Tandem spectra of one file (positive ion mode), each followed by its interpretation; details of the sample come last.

MsmsSpectrum(Title="F1", ParentMz=526.3605, ChargeState="1+", peak_list=[(86.0965,34,"C5H12N+"),(169.1335,80,"C9H17N2O+"),(171.1490,10,"C9H19N2O+"),(183.1492,18,"C10H19N2O+"),(185.1648,23,"C10H21N2O+"),(197.1283,100,"C10H17N2O2+"),(199.1441,15,"C10H19N2O2+"),(211.1439,17,"C11H19N2O2+"),(213.1600,16,"C11H21N2O2+"),(296.1968,51,"C15H26N3O3+"),(310.2123,11,"C16H28N3O3+"),(381.2862,10,"C20H37N4O3+ (loss of C6H11NO3)"),(409.2810,14,"C21H37N4O4+ (loss of C5H11NO2)"),(526.3579,16,"precursor")])
Call: Ion C26H48N5O6+, likely [M+H]+ of C26H47N5O6; structure open. Likely class: Polypeptides.

MsmsSpectrum(Title="F2", ParentMz=191.0848, ChargeState="1+", peak_list=[(78.0373,10,"C2H8NS+ (loss of C5H7NO2)"),(102.0371,15,"C4H8NS+ (loss of C3H7NO2)"),(103.0211,50,"C4H7OS+ (loss of C3H8N2O)"),(105.9629,10),(113.9636,9),(114.0376,13,"C5H8NS+ (loss of C2H7NO2)"),(114.0549,100,"C5H8NO2+ (loss of C2H7NS)"),(120.0477,60,"C4H10NOS+ (loss of C3H5NO)"),(131.0634,10,"C5H11N2S+ (loss of C2H4O2)"),(131.9742,6),(132.0477,16,"C5H10NOS+ (loss of C2H5NO)"),(149.0743,48,"C5H13N2OS+ (loss of C2H2O)"),(174.0582,13,"C7H12NO2S+ (loss of NH3)"),(191.0847,52,"precursor")])
Call: Ion formula C7H15N2O2S+; adduct and structure open.

MsmsSpectrum(Title="F3", ParentMz=321.0934, ChargeState="1+", peak_list=[(88.0215,5,"C3H6NS+"),(116.0163,11,"C4H6NOS+"),(119.0164,4),(134.0275,3),(142.0684,10,"C7H12NS+ (loss of C5H9NO4S)"),(188.0738,38,"C8H14NO2S+ (loss of C4H7NO2S)"),(200.0738,8,"C9H14NO2S+ (loss of C3H7NO2S)"),(243.1118,4),(258.0616,33,"C11H16NO2S2+ (loss of CH5NO2)"),(275.0895,4),(303.0830,100,"C12H19N2O3S2+ (loss of H2O)"),(321.0930,5,"precursor")])
Call: Ion C12H21N2O4S2+, likely [M+H]+ of C12H20N2O4S2; structure open.

MsmsSpectrum(Title="F4", ParentMz=194.1175, ChargeState="1+", peak_list=[(107.0490,3,"C7H7O+ (loss of C4H9NO)"),(135.0439,46,"C8H7O2+ (loss of C3H9N)"),(194.1174,100,"precursor")])
Call: Ion formula C11H16NO2+; adduct and structure open.

MsmsSpectrum(Title="F5", ParentMz=491.2871, ChargeState="1+", peak_list=[(84.0808,5,"C5H10N+"),(86.0964,32,"C5H12N+"),(98.0599,7,"C5H8NO+"),(169.1334,100,"C9H17N2O+"),(182.0809,9,"C9H12NO3+"),(183.1491,46,"C10H19N2O+"),(197.1283,70,"C10H17N2O2+"),(199.0896,12),(211.1439,56,"C11H19N2O2+"),(281.1495,17,"C14H21N2O4+"),(293.0991,9),(310.2120,19,"C16H28N3O3+ (loss of C9H11NO3)"),(378.2021,43,"C19H28N3O5+ (loss of C6H11NO)"),(491.2861,52,"precursor")])
Call: Ion C25H39N4O6+, likely [M+H]+ of C25H38N4O6; structure open. Likely class: Polypeptides.
Candidates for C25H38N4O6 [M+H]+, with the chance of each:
- CC(C)CC(N)C(=O)N1CCCC1C(=O)NC(C(=O)NC(Cc1ccc(O)cc1)C(=O)O)C(C)C (in silico) (6%)
- CCC(C)C(N)C(=O)N1CCCC1C(=O)NC(C(=O)NC(Cc1ccc(O)cc1)C(=O)O)C(C)C (in silico) (6%)
- not listed (88%)

MsmsSpectrum(Title="F6", ParentMz=540.3743, ChargeState="1+", peak_list=[(86.0964,41,"C5H12N+"),(169.1335,81,"C9H17N2O+"),(183.1491,49,"C10H19N2O+"),(185.1649,15,"C10H21N2O+"),(197.1283,100,"C10H17N2O2+"),(211.1440,65,"C11H19N2O2+"),(213.1605,14,"C11H21N2O2+"),(296.1969,27,"C15H26N3O3+"),(310.2125,43,"C16H28N3O3+"),(324.2280,12,"C17H30N3O3+"),(328.2231,12,"C16H30N3O4+"),(409.2806,18,"C21H37N4O4+ (loss of C6H13NO2)"),(423.2970,11,"C22H39N4O4+ (loss of C5H11NO2)"),(540.3753,46,"precursor")])
Call: Ion C27H50N5O6+, likely [M+H]+ of C27H49N5O6; structure open. Likely class: Polypeptides.

MsmsSpectrum(Title="F7", ParentMz=498.3280, ChargeState="1+", peak_list=[(86.0964,48,"C5H12N+"),(169.0968,24,"C8H13N2O2+"),(169.1335,17,"C9H17N2O+"),(173.0708,22,"C10H9N2O+"),(174.0786,19,"C10H10N2O+•"),(183.1490,94,"C10H19N2O+"),(185.1646,19,"C10H21N2O+"),(211.1439,100,"C11H19N2O2+"),(213.1593,19,"C11H21N2O2+"),(268.1648,16,"C13H22N3O3+"),(291.0829,16),(293.0798,30),(310.2119,44,"C16H28N3O3+ (loss of C8H16N2O3)"),(498.3267,26,"precursor")])
Call: Ion C24H44N5O6+, likely [M+H]+ of C24H43N5O6; structure open.

MsmsSpectrum(Title="F8", ParentMz=311.0520, ChargeState="1+", peak_list=[(104.0164,2,"C3H6NOS+"),(135.9884,1,"C3H6NOS2+ (loss of C10H9NO2)"),(144.0681,1,"C9H8N2+•"),(145.0760,1,"C9H9N2+ (loss of C4H6O3S2)"),(146.0598,1,"C9H8NO+ (loss of C4H7NO2S2)"),(171.0915,1,"C11H11N2+ (loss of C2H4O3S2)"),(173.0706,1,"C10H9N2O+ (loss of C3H6O2S2)"),(174.0549,1,"C10H8NO2+ (loss of C3H7NOS2)"),(199.0865,1,"C12H11N2O+ (loss of CH4O2S2)"),(208.0427,1,"C10H10NO2S+ (loss of C3H5NOS)"),(311.0517,100,"precursor")])
Call: Level 4: C13H15N2O3S2+.

MsmsSpectrum(Title="F9", ParentMz=470.2987, ChargeState="1+", peak_list=[(86.0965,62,"C5H12N+"),(141.1022,34,"C7H13N2O+"),(155.0816,36,"C7H11N2O2+"),(169.0971,56,"C8H13N2O2+"),(169.1335,100,"C9H17N2O+"),(183.1491,45,"C10H19N2O+"),(197.1283,77,"C10H17N2O2+"),(211.1441,29,"C11H19N2O2+"),(240.1348,20,"C11H18N3O3+"),(268.1656,21,"C13H22N3O3+"),(274.1767,18,"C12H24N3O4+ (loss of C10H16N2O2)"),(282.1809,20,"C14H24N3O3+ (loss of C8H16N2O3)"),(296.1973,18,"C15H26N3O3+ (loss of C7H14N2O3)"),(470.2976,69,"precursor")])
Call: Ion C22H40N5O6+, likely [M+H]+ of C22H39N5O6; structure open. Likely class: Polypeptides.

MsmsSpectrum(Title="F10", ParentMz=463.2561, ChargeState="1+", peak_list=[(86.0965,9,"C5H12N+"),(110.0710,4,"C5H8N3+"),(120.0804,5,"C8H10N+"),(136.0757,100,"C8H10NO+"),(141.1022,61,"C7H13N2O+"),(169.0971,58,"C8H13N2O2+"),(183.1492,3),(233.1285,29,"C13H17N2O2+"),(239.1023,4),(261.1233,16,"C14H17N2O3+"),(295.1652,29,"C15H23N2O4+ (loss of C8H12N2O2)"),(332.1605,15,"C17H22N3O4+ (loss of C6H13NO2)"),(392.2181,19,"C20H30N3O5+ (loss of C3H5NO)"),(463.2552,22,"precursor")])
Call: Ion C23H35N4O6+, likely [M+H]+ of C23H34N4O6; structure open.
Candidates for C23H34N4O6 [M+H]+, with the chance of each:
- CCC(C)C(NC(=O)C(Cc1ccc(O)cc1)NC(=O)C1CCCN1C(=O)C(C)N)C(=O)O (in silico) (5%)
- CC(C)CC(NC(=O)C(Cc1ccc(O)cc1)NC(=O)C1CCCN1C(=O)C(C)N)C(=O)O (in silico) (5%)
- not listed (90%)

MsmsSpectrum(Title="F11", ParentMz=625.4287, ChargeState="1+", peak_list=[(86.0963,98,"C5H12N+"),(141.1019,53,"C7H13N2O+"),(169.0970,100,"C8H13N2O2+"),(183.1488,65,"C10H19N2O+"),(199.1802,22,"C11H23N2O+"),(211.1439,87,"C11H19N2O2+"),(282.1808,87,"C14H24N3O3+"),(300.1916,25,"C14H26N3O4+"),(324.2289,31,"C17H30N3O3+"),(367.2703,25),(381.2484,24,"C19H33N4O4+"),(395.2662,33,"C20H35N4O4+"),(494.3344,24,"C25H44N5O5+ (loss of C6H13NO2)"),(625.4268,35,"precursor")])
Call: Ion C31H57N6O7+, likely [M+H]+ of C31H56N6O7; structure open.

MsmsSpectrum(Title="F12", ParentMz=191.0848, ChargeState="1+", peak_list=[(78.0373,10,"C2H8NS+ (loss of C5H7NO2)"),(102.0371,15,"C4H8NS+ (loss of C3H7NO2)"),(103.0211,50,"C4H7OS+ (loss of C3H8N2O)"),(114.0376,14,"C5H8NS+ (loss of C2H7NO2)"),(114.0549,100,"C5H8NO2+ (loss of C2H7NS)"),(120.0477,59,"C4H10NOS+ (loss of C3H5NO)"),(131.0633,11,"C5H11N2S+ (loss of C2H4O2)"),(132.0477,15,"C5H10NOS+ (loss of C2H5NO)"),(149.0742,47,"C5H13N2OS+ (loss of C2H2O)"),(174.0582,13,"C7H12NO2S+ (loss of NH3)"),(191.0847,53,"precursor")])
Call: Ion formula C7H15N2O2S+; adduct and structure open.

MsmsSpectrum(Title="F13", ParentMz=603.3724, ChargeState="1+", peak_list=[(86.0965,100,"C5H12N+"),(189.0868,6,"C7H13N2O4+"),(199.1803,45,"C11H23N2O+"),(215.1390,21,"C10H19N2O3+"),(227.1753,27,"C12H23N2O2+"),(228.0978,13,"C9H14N3O4+"),(233.1494,13,"C10H21N2O4+"),(284.1609,11,"C13H22N3O4+"),(284.1971,11,"C14H26N3O3+"),(341.1819,17),(359.1922,11,"C15H27N4O6+"),(371.2288,7),(454.2665,9,"C21H36N5O6+ (loss of C6H15NO3)"),(603.3742,17,"precursor")])
Call: Ion C27H51N6O9+, likely [M+H]+ of C27H50N6O9; structure open.

MsmsSpectrum(Title="F14", ParentMz=560.3440, ChargeState="1+", peak_list=[(86.0965,100,"C5H12N+"),(120.0808,55,"C8H10N+"),(169.0972,14,"C8H13N2O2+"),(183.1492,37,"C10H19N2O+"),(185.1647,16,"C10H21N2O+"),(211.1440,40,"C11H19N2O2+"),(213.1597,17,"C11H21N2O2+"),(217.1336,64,"C13H17N2O+"),(233.1653,19,"C14H21N2O+"),(245.1286,59,"C14H17N2O2+"),(261.1598,16,"C15H21N2O2+"),(358.2128,45,"C20H28N3O3+"),(447.2614,20),(560.3432,43,"precursor")])
Call: Ion C29H46N5O6+, likely [M+H]+ of C29H45N5O6; structure open.

MsmsSpectrum(Title="F15", ParentMz=327.0831, ChargeState="1+", peak_list=[(103.0212,3,"C4H7OS+"),(161.0707,5,"C9H9N2O+ (loss of C5H10O2S2)"),(173.0708,26,"C10H9N2O+ (loss of C4H10O2S2)"),(190.0320,5,"C10H8NOS+ (loss of C4H11NO2S)"),(197.0706,5,"C12H9N2O+ (loss of C2H10O2S2)"),(207.0585,8,"C10H11N2OS+ (loss of C4H8O2S)"),(217.0969,6,"C12H13N2O2+ (loss of C2H6OS2)"),(231.0589,4,"C12H11N2OS+ (loss of C2H8O2S)"),(249.0685,2,"C12H13N2O2S+ (loss of C2H6OS)"),(261.0691,11,"C13H13N2O2S+ (loss of CH6OS)"),(275.0849,3,"C14H15N2O2S+ (loss of H4OS)"),(295.0567,32,"C13H15N2O2S2+ (loss of CH4O)"),(309.0725,2,"C14H17N2O2S2+ (loss of H2O)"),(327.0828,100,"precursor")])
Call: Ion C14H19N2O3S2+, likely [M+H]+ of C14H18N2O3S2; structure open.

MsmsSpectrum(Title="F16", ParentMz=290.2687, ChargeState="1+", peak_list=[(83.0855,1),(88.0757,4,"C4H10NO+"),(102.0913,1),(106.0862,4,"C4H12NO2+ (loss of C12H24O)"),(118.0861,6,"C5H12NO2+ (loss of C11H24O)"),(254.2479,3,"C16H32NO+ (loss of 2 H2O)"),(272.2582,37,"C16H34NO2+ (loss of H2O)"),(290.2688,100,"precursor")])
Call: Ion C16H36NO3+, likely [M+H]+ of C16H35NO3; structure open.
Candidates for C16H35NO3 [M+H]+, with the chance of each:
- 1-[bis(2-hydroxyethyl)amino]dodecan-2-ol, CCCCCCCCCCC(O)CN(CCO)CCO (14%)
- not listed (86%)

MsmsSpectrum(Title="F17", ParentMz=625.4293, ChargeState="1+", peak_list=[(86.0964,44,"C5H12N+"),(141.1019,39,"C7H13N2O+"),(157.1338,9,"C8H17N2O+"),(169.0971,100,"C8H13N2O2+"),(183.1489,15,"C10H19N2O+"),(185.1644,10,"C10H21N2O+"),(211.1443,26,"C11H19N2O2+"),(213.1596,7,"C11H21N2O2+"),(245.1859,23,"C12H25N2O3+"),(282.1812,40,"C14H24N3O3+"),(324.2279,14,"C17H30N3O3+"),(381.2498,7,"C19H33N4O4+"),(395.2636,9,"C20H35N4O4+"),(413.2755,74,"C20H37N4O5+")])
Call: Ion C31H57N6O7+, likely [M+H]+ of C31H56N6O7; structure open.

MsmsSpectrum(Title="F18", ParentMz=290.2688, ChargeState="1+", peak_list=[(83.0856,1),(88.0757,3,"C4H10NO+"),(102.0913,2,"C5H12NO+ (loss of C11H24O2)"),(106.0862,3,"C4H12NO2+ (loss of C12H24O)"),(118.0861,4,"C5H12NO2+ (loss of C11H24O)"),(254.2478,3,"C16H32NO+ (loss of 2 H2O)"),(272.2583,30,"C16H34NO2+ (loss of H2O)"),(290.2688,100,"precursor")])
Call: Ion C16H36NO3+, likely [M+H]+ of C16H35NO3; structure open. Likely class: Organonitrogen compounds.
Candidates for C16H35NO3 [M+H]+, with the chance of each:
- 1-[bis(2-hydroxyethyl)amino]dodecan-2-ol, CCCCCCCCCCC(O)CN(CCO)CCO (14%)
- not listed (86%)

MsmsSpectrum(Title="F19", ParentMz=502.3255, ChargeState="1+", peak_list=[(86.0965,100,"C5H12N+"),(136.0756,8,"C8H10NO+"),(143.1179,11,"C7H15N2O+"),(171.1126,20,"C8H15N2O2+"),(173.1285,33,"C8H17N2O2+"),(201.1232,23,"C9H17N2O3+"),(229.1547,30,"C11H21N2O3+"),(240.1342,21,"C11H18N3O3+"),(245.1860,8,"C12H25N2O3+"),(258.1451,21,"C11H20N3O4+"),(325.2232,8),(343.2340,9,"C16H31N4O4+ (loss of C7H13NO3)"),(353.2180,9,"C17H29N4O4+ (loss of C6H15NO3)"),(371.2281,9,"C17H31N4O5+ (loss of C6H13NO2)")])
Call: Ion C23H44N5O7+, likely [M+H]+ of C23H43N5O7; structure open.

MsmsSpectrum(Title="F20", ParentMz=313.0674, ChargeState="1+", peak_list=[(86.0965,4,"C5H12N+"),(114.0371,5,"C5H8NS+ (loss of C8H9NO3S)"),(142.0321,16,"C6H8NOS+ (loss of C7H9NO2S)"),(173.0708,7,"C10H9N2O+ (loss of C3H8O2S2)"),(176.0198,5,"C6H10NOS2+ (loss of C7H7NO2)"),(178.0318,4),(190.0320,100,"C10H8NOS+ (loss of C3H9NO2S)"),(207.0586,3),(208.0426,8,"C10H10NO2S+ (loss of C3H7NOS)"),(224.0197,4,"C10H10NOS2+ (loss of C3H7NO2)"),(261.0690,3),(295.0569,80,"C13H15N2O2S2+ (loss of H2O)"),(313.0678,23,"precursor")])
Call: Ion C13H17N2O3S2+, likely [M+H]+ of C13H16N2O3S2; structure open.
Candidates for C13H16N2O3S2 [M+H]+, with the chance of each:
- Oc1ccccc1C1=NC(C2NC(C(O)O)CS2)CS1 (in silico) (18%)
- not listed (82%)

MsmsSpectrum(Title="F21", ParentMz=618.1467, ChargeState="1+", peak_list=[(84.0809,21,"C5H10N+"),(126.0913,26,"C7H12NO+"),(215.0476,22,"C9H4FN6+"),(230.0350,23),(241.0273,22),(298.0612,23),(342.0529,40),(399.1082,33),(414.0336,42),(462.1405,58,"C20H26BrFN7+ (loss of C6H4O5)"),(546.1601,33,"C24H30BrFN7O2+ (loss of C2O3)"),(572.1437,26,"C25H28BrFN7O3+ (loss of CH2O2)"),(600.1360,26,"C26H28BrFN7O4+ (loss of H2O)"),(618.1468,100,"precursor")])
Call: Ion C26H30BrFN7O5+; neutral C26H29BrFN7O5, RDBE 15; structure open.

MsmsSpectrum(Title="F22", ParentMz=307.1318, ChargeState="1+", peak_list=[(84.0444,95,"C4H6NO+"),(86.0965,100,"C5H12N+"),(132.1018,28,"C6H14NO2+ (loss of C6H9NO3S)"),(148.0425,37,"C5H10NO2S+ (loss of C7H13NO3)"),(169.1333,12,"C9H17N2O+ (loss of C3H6O4S)"),(176.0374,90,"C6H10NO3S+ (loss of C6H13NO2)"),(197.1283,76,"C10H17N2O2+ (loss of C2H6O3S)"),(215.1391,17,"C10H19N2O3+ (loss of C2H4O2S)"),(219.9884,25),(225.1232,17,"C11H17N2O3+ (loss of CH6O2S)"),(243.1338,67,"C11H19N2O4+ (loss of CH4OS)"),(261.0153,15),(261.1265,10,"C11H21N2O3S+ (loss of CH2O2)"),(289.1214,12,"C12H21N2O4S+ (loss of H2O)")])
Call: Ion C12H23N2O5S+, likely [M+H]+ of C12H22N2O5S; structure open.

MsmsSpectrum(Title="F23", ParentMz=307.1322, ChargeState="1+", peak_list=[(99.0552,5,"C4H7N2O+"),(102.0372,5,"C4H8NS+"),(103.0211,15,"C4H7OS+"),(114.0376,7,"C5H8NS+ (loss of C7H15NO5)"),(114.0549,50,"C5H8NO2+ (loss of C7H15NO3S)"),(120.0477,22,"C4H10NOS+ (loss of C8H13NO4)"),(128.0705,6,"C6H10NO2+ (loss of C6H13NO3S)"),(132.0477,7,"C5H10NOS+ (loss of C7H13NO4)"),(149.0742,22,"C5H13N2OS+ (loss of C7H10O4)"),(159.0586,16,"C6H11N2OS+ (loss of C6H12O4)"),(170.0810,6,"C8H12NO3+ (loss of C4H11NO2S)"),(174.0582,7,"C7H12NO2S+ (loss of C5H11NO3)"),(191.0847,100,"C7H15N2O2S+ (loss of C5H8O3)"),(289.1214,54,"C12H21N2O4S+ (loss of H2O)")])
Call: Ion C12H23N2O5S+, likely [M+H]+ of C12H22N2O5S; structure open.

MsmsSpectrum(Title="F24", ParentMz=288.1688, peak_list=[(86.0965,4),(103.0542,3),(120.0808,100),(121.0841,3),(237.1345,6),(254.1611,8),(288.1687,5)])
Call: No annotation.

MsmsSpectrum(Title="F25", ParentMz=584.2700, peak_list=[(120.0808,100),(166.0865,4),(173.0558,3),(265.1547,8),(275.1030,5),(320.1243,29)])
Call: Not annotated.

MsmsSpectrum(Title="F26", ParentMz=490.2876, ChargeState="1+", peak_list=[(86.0965,100,"C5H12N+"),(132.1018,23,"C6H14NO2+"),(143.0814,23,"C6H11N2O2+"),(143.1178,38,"C7H15N2O+"),(161.0920,32,"C6H13N2O3+"),(171.0764,32,"C7H11N2O3+"),(171.1127,65,"C8H15N2O2+"),(189.0868,55,"C7H13N2O4+"),(215.1390,27,"C10H19N2O3+"),(233.1495,38,"C10H21N2O4+"),(284.1605,45,"C13H22N3O4+"),(320.1813,20,"C13H26N3O6+ (loss of C8H14N2O2)"),(341.1818,38,"C15H25N4O5+ (loss of C6H15NO3)"),(454.2661,22,"C21H36N5O6+ (loss of 2 H2O)")])
Call: Ion C21H40N5O8+, likely [M+H]+ of C21H39N5O8; structure open.

MsmsSpectrum(Title="F27", ParentMz=244.2268, ChargeState="1+", peak_list=[(85.0648,5,"C5H9O+ (loss of C9H21NO)"),(95.0855,1,"C7H11+ (loss of C7H19NO2)"),(226.2165,26,"C14H28NO+ (loss of H2O)"),(244.2270,100,"precursor")])
Call: Ion C14H30NO2+, likely [M+H]+ of C14H29NO2; structure open.

MsmsSpectrum(Title="F28", ParentMz=306.2636, ChargeState="1+", peak_list=[(83.0857,1),(88.0758,3,"C4H10NO+"),(97.1013,1),(118.0862,2,"C5H12NO2+ (loss of C11H24O2)"),(122.0812,7,"C4H12NO3+ (loss of C12H24O)"),(258.2430,25,"C15H32NO2+ (loss of CH4O2)"),(270.2424,1),(288.2535,2,"C16H34NO3+ (loss of H2O)"),(306.2641,100,"precursor")])
Call: Ion C16H36NO4+, likely [M+H]+ of C16H35NO4; structure open.
Candidates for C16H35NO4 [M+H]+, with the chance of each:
- 2-hydroxy-N,N-bis(2-hydroxyethyl)dodecan-1-amine oxide, CCCCCCCCCCC(O)C[N+]([O-])(CCO)CCO (34%)
- [O-][N+](CCO)(CCO)CCCCCCCCCCCCO (in silico) (6%)
- not listed (60%)

MsmsSpectrum(Title="F29", ParentMz=484.3137, ChargeState="1+", peak_list=[(86.0965,21,"C5H12N+"),(141.1024,9,"C7H13N2O+"),(169.0972,15,"C8H13N2O2+"),(169.1334,79,"C9H17N2O+"),(183.1491,6,"C10H19N2O+"),(185.1646,17,"C10H21N2O+"),(189.1234,6,"C8H17N2O3+"),(197.1283,100,"C10H17N2O2+"),(213.1597,12,"C11H21N2O2+"),(268.1652,11,"C13H22N3O3+"),(288.1916,6,"C13H26N3O4+ (loss of C10H16N2O2)"),(296.1967,48,"C15H26N3O3+ (loss of C8H16N2O3)"),(409.2804,7,"C21H37N4O4+ (loss of C2H5NO2)"),(484.3138,25,"precursor")])
Call: Ion C23H42N5O6+, likely [M+H]+ of C23H41N5O6; structure open.

MsmsSpectrum(Title="F30", ParentMz=288.2531, ChargeState="1+", peak_list=[(85.0648,1),(88.0757,6,"C4H10NO+"),(102.0913,4,"C5H12NO+ (loss of C11H22O2)"),(106.0862,3,"C4H12NO2+ (loss of C12H22O)"),(226.2165,2,"C14H28NO+ (loss of C2H6O2)"),(270.2426,35,"C16H32NO2+ (loss of H2O)"),(288.2531,100,"precursor")])
Call: Ion formula C16H34NO3+; adduct and structure open.
